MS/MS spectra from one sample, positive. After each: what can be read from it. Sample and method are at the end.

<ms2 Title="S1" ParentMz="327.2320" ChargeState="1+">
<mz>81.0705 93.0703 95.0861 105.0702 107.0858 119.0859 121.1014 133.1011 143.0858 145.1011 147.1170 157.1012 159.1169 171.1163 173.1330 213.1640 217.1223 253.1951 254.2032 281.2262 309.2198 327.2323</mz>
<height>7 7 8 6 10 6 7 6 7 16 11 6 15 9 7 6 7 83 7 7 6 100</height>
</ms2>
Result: Composition C22H31O2+; not identified further. RT 4.8 min.
Peaks: 81.0705 C6H9+; 93.0703 C7H9+; 95.0861 C7H11+; 105.0702 C8H9+; 107.0858 C8H11+; 119.0859 C9H11+; 143.0858 C11H11+; 145.1011 C11H13+; 157.1012 C12H13+; 159.1169 C12H15+; 171.1163 C13H15+; 173.1330 C13H17+; 213.1640 C16H21+; 217.1223 C14H17O2+; 253.1951 C19H25+ loss of C3H6O2; 281.2262 C21H29+ loss of CH2O2; 327.2323 C22H31O2+ precursor

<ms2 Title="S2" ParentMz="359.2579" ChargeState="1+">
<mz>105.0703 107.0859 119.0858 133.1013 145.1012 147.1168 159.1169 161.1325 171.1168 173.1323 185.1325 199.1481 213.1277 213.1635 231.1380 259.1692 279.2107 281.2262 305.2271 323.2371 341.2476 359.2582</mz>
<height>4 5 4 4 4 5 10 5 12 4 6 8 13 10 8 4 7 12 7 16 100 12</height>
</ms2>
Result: Composition C23H35O3+; not identified further. Class: Steroids and steroid derivatives. RT 4.8 min.
Peaks: 107.0859 C8H11+; 119.0858 C9H11+; 145.1012 C11H13+; 159.1169 C12H15+; 161.1325 C12H17+; 171.1168 C13H15+; 173.1323 C13H17+; 185.1325 C14H17+; 199.1481 C15H19+; 213.1277 C15H17O+; 213.1635 C16H21+; 231.1380 C15H19O2+; 279.2107 C21H27+ loss of C2H8O3; 281.2262 C21H29+ loss of C2H6O3; 305.2271 C23H29+ loss of 3 H2O; 323.2371 C23H31O+ loss of 2 H2O; 341.2476 C23H33O2+ loss of H2O; 359.2582 C23H35O3+ precursor

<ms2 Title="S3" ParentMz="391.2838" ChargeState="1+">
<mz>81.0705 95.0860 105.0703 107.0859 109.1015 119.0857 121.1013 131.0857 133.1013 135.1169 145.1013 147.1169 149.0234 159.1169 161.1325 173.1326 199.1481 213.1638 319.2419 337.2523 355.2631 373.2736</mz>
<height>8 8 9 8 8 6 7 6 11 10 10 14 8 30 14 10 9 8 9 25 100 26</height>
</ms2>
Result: Ion C24H39O4+, likely [M+H]+ of C24H38O4; structure open. Class: Steroids and steroid derivatives. RT 4.9 min.
Candidates for C24H38O4 [M+H]+, with the chance of each: CC(CCC(=O)O)C1CCC2C3CC(=O)C4CC(O)CCC4(C)C3CCC12C: 0.09; 3beta,7beta-Dihydroxychol-5-en-24-oic Acid, CC(CCC(=O)O)C1CCC2C3C(O)C=C4CC(O)CCC4(C)C3CCC12C: 0.05; something else: 0.86
Peaks: 81.0705 C6H9+; 95.0860 C7H11+; 105.0703 C8H9+; 107.0859 C8H11+; 109.1015 C8H13+; 119.0857 C9H11+; 131.0857 C10H11+; 145.1013 C11H13+; 149.0234 C8H5O3+; 159.1169 C12H15+; 161.1325 C12H17+; 173.1326 C13H17+; 199.1481 C15H19+; 213.1638 C16H21+; 319.2419 C24H31+ loss of H8O4; 355.2631 C24H35O2+ loss of 2 H2O; 373.2736 C24H37O3+ loss of H2O

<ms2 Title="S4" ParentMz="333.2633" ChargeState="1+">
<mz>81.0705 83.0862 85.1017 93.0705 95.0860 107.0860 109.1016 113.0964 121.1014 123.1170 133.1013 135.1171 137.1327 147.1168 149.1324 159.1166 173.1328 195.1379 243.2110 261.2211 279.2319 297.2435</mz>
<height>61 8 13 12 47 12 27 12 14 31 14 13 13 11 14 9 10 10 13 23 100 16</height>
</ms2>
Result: Ion C18H37O5+, likely [M+H]+ of C18H36O5; structure open. Class: Fatty Acyls. RT 4.8 min.
Candidates for C18H36O5 [M+H]+, with the chance of each: CCCCCC(O)C(O)CC(O)CCCCCCCCC(=O)O (in silico): 0.05; 9,10,13-trihydroxystearic acid, CCCCCC(O)CCC(O)C(O)CCCCCCCC(=O)O: 0.04; 9,12,13-trihydroxyoctadecanoic acid, CCCCCC(O)C(O)CCC(O)CCCCCCCC(=O)O (in silico): 0.03; something else: 0.88
Peaks: 81.0705 C6H9+; 83.0862 C6H11+; 85.1017 C6H13+; 93.0705 C7H9+; 95.0860 C7H11+; 107.0860 C8H11+; 109.1016 C8H13+; 113.0964 C7H13O+; 123.1170 C9H15+; 137.1327 C10H17+; 149.1324 C11H17+; 159.1166 C12H15+; 173.1328 C13H17+; 243.2110 C18H27+ loss of H10O5; 261.2211 C18H29O+ loss of H8O4; 279.2319 C18H31O2+ loss of 3 H2O; 297.2435 C18H33O3+ loss of 2 H2O

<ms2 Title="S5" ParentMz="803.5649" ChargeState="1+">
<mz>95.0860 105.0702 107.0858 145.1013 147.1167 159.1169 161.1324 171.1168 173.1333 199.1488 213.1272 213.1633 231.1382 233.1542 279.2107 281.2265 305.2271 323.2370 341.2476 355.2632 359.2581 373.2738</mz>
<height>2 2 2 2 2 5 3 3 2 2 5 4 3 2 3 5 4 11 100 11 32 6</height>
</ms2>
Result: Unknown. RT 4.9 min.

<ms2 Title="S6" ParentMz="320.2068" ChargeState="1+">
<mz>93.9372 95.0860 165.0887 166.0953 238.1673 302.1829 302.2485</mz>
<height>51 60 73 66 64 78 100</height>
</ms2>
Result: Not annotated. RT 4.8 min.

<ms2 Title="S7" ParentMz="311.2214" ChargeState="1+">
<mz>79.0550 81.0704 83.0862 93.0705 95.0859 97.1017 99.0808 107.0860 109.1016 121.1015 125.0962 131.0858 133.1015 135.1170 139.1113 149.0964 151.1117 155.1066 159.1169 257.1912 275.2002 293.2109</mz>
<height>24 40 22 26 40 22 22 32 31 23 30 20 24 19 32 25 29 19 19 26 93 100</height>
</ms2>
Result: Composition C18H31O4+; not identified further. RT 4.8 min.
Peaks: 79.0550 C6H7+; 81.0704 C6H9+; 83.0862 C6H11+; 93.0705 C7H9+; 95.0859 C7H11+; 97.1017 C7H13+; 99.0808 C6H11O+; 107.0860 C8H11+; 109.1016 C8H13+; 125.0962 C8H13O+; 131.0858 C10H11+; 139.1113 C9H15O+; 149.0964 C10H13O+; 151.1117 C10H15O+; 155.1066 C9H15O2+; 159.1169 C12H15+; 257.1912 C18H25O+ loss of 3 H2O; 275.2002 C18H27O2+ loss of 2 H2O; 293.2109 C18H29O3+ loss of H2O

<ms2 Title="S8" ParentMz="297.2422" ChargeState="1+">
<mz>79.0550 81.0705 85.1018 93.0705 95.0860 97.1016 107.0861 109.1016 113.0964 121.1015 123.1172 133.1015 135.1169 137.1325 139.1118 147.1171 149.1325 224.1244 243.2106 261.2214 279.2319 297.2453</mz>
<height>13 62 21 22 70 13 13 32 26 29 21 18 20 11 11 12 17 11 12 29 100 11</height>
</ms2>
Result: Composition C18H33O3+; not identified further. RT 4.9 min.
Peaks: 79.0550 C6H7+; 81.0705 C6H9+; 85.1018 C6H13+; 93.0705 C7H9+; 95.0860 C7H11+; 97.1016 C7H13+; 107.0861 C8H11+; 109.1016 C8H13+; 113.0964 C7H13O+; 123.1172 C9H15+; 137.1325 C10H17+; 139.1118 C9H15O+; 149.1325 C11H17+; 243.2106 C18H27+ loss of 3 H2O; 261.2214 C18H29O+ loss of 2 H2O; 279.2319 C18H31O2+ loss of H2O; 297.2453 C18H33O3+ precursor

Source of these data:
Organism: Mus musculus
Instrument: Q Exactive
Time: day 75
Material: feces
Diet phase: returned to normal diet
Treatment: iron-supplemented diet (0.6% Fe)
Extract: methanol-water (4:1)
Method: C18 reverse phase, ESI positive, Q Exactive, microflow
Health: healthy
Data set: 09182020 Mouse diet study microflow
Tags: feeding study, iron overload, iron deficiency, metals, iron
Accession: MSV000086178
